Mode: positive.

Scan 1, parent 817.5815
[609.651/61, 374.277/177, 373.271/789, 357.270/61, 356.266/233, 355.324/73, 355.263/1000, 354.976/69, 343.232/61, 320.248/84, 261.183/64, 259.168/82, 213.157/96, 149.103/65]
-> Ion formula C48H81O10+; adduct and structure open. Estimated probability 0.98. RT 4.2 min.
Peaks: m/z 259.168 C17H23O2+; m/z 261.183 C17H25O2+; m/z 355.263 C24H35O2+; m/z 373.271 C24H37O3+

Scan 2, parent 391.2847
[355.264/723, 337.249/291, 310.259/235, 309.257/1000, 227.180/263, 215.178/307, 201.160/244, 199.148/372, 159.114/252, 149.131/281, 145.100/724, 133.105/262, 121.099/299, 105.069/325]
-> Tentative: 12-Ketolithocholic acid (C24H38O4, [M+H]+), CC(CCC(=O)O)C1CCC2C3CCC4CC(O)CCC4(C)C3CC(=O)C12C, or a close isomer. (Lipids and lipid-like molecules > Steroids and steroid derivatives). RT 4.8 min.
Peaks: m/z 105.069 C8H9+; m/z 145.100 C11H13+; m/z 149.131 C11H17+; m/z 199.148 C15H19+; m/z 215.178 C16H23+; m/z 227.180 C17H23+; m/z 309.257 C23H33+; m/z 337.249 C24H33O+; m/z 355.264 C24H35O2+

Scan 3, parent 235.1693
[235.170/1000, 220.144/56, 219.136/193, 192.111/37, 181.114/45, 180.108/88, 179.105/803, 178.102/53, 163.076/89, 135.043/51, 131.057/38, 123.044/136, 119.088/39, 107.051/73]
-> Ion C15H23O2+, likely [M+H]+ of C15H22O2; structure open. Estimated probability 0.96. RT 6.4 min.
Peaks: m/z 123.044 C7H7O2+; m/z 135.043 C8H7O2+; m/z 163.076 C10H11O2+; m/z 179.105 C11H15O2+; m/z 219.136 C14H19O2+; m/z 235.170 C15H23O2+ precursor

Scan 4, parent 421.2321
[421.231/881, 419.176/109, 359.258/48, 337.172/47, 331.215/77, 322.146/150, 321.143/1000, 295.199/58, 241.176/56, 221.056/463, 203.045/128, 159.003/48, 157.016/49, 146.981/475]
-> Tentative: Tri(butoxyethyl)phosphate (C18H39O7P, [M+Na]+), CCCCOCCOP(=O)(OCCOCCCC)OCCOCCCC, or a close isomer. Compound class: Organic acids and derivatives > Organic phosphoric acids and derivatives. RT 6.8 min.
Peaks: m/z 146.981 C2H5NaO4P+; m/z 241.176 C12H26NaO3+; m/z 321.143 C12H27NaO6P+; m/z 421.231 C18H39NaO7P+ precursor

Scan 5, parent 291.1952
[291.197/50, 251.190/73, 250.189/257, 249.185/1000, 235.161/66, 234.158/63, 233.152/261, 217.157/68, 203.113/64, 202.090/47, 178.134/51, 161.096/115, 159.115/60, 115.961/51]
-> Ion formula C18H27O3+; adduct and structure open. Estimated probability 0.99. RT 5.9 min.
Peaks: m/z 161.096 C11H13O+; m/z 217.157 C15H21O+; m/z 233.152 C15H21O2+; m/z 249.185 C16H25O2+; m/z 291.197 C18H27O3+ precursor

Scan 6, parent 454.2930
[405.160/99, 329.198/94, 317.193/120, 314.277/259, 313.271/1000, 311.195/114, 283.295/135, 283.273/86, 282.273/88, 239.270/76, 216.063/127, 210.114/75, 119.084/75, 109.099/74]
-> [M+H]+ of LPE 16:0, C21H44NO7P (rule-based lipid annotation). RT 6.2 min.
Peaks: m/z 216.063 C5H15NO6P+; m/z 311.195 C14H32O5P+; m/z 313.271 C19H37O3+

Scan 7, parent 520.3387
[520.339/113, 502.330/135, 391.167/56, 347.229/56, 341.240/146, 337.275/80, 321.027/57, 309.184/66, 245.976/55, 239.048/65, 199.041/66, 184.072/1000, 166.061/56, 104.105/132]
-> Lipid: LPC 18:2 (C26H50NO7P, [M+H]+). The chain is known only by its carbons and double bonds. RT 6.0 min.
Peaks: m/z 184.072 C5H15NO4P+; m/z 502.330 C26H49NO6P+; m/z 520.339 C26H51NO7P+ precursor

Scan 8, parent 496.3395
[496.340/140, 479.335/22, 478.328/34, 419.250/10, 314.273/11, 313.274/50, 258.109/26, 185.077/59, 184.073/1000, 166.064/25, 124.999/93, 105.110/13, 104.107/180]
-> Fragments are those of a lysophosphatidylcholine. Mass fits LPC 16:0, C24H50NO7P, as [M+H]+. The spectrum gives chain length, not branching or attachment site. RT 6.3 min.
Peaks: m/z 104.107 C5H14NO+; m/z 124.999 C2H6O4P+; m/z 184.073 C5H15NO4P+; m/z 313.274 C19H37O3+; m/z 496.340 C24H51NO7P+ precursor

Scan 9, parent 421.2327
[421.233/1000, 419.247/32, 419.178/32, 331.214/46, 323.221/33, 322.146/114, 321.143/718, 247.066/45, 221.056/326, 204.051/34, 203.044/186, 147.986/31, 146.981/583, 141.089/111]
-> Ion formula C18H39NaO7P+; adduct and structure open. Class: Organic phosphoric acids and derivatives. Estimated probability 1.00. RT 6.8 min.
Peaks: m/z 141.089 C6H14NaO2+; m/z 146.981 C2H5NaO4P+; m/z 203.044 C6H13NaO4P+; m/z 321.143 C12H27NaO6P+; m/z 421.233 C18H39NaO7P+ precursor

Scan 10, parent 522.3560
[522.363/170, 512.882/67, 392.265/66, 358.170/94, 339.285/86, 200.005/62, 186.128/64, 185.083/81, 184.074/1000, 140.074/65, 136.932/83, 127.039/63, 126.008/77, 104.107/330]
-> Lipid: LPC 18:1 (C26H52NO7P, [M+H]+). RT 6.6 min.
Peaks: m/z 104.107 C5H14NO+; m/z 127.039 C6H7O3+; m/z 184.074 C5H15NO4P+; m/z 186.128 C13H16N+

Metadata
Sample origin: Homo sapiens
Mass spectrometer: maXis
Preparation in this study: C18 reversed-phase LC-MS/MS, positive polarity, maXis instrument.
Run details: material: stool; clinical group: inflammatory bowel disease; method: C18 LC-MS/MS, positive mode, maXis
Data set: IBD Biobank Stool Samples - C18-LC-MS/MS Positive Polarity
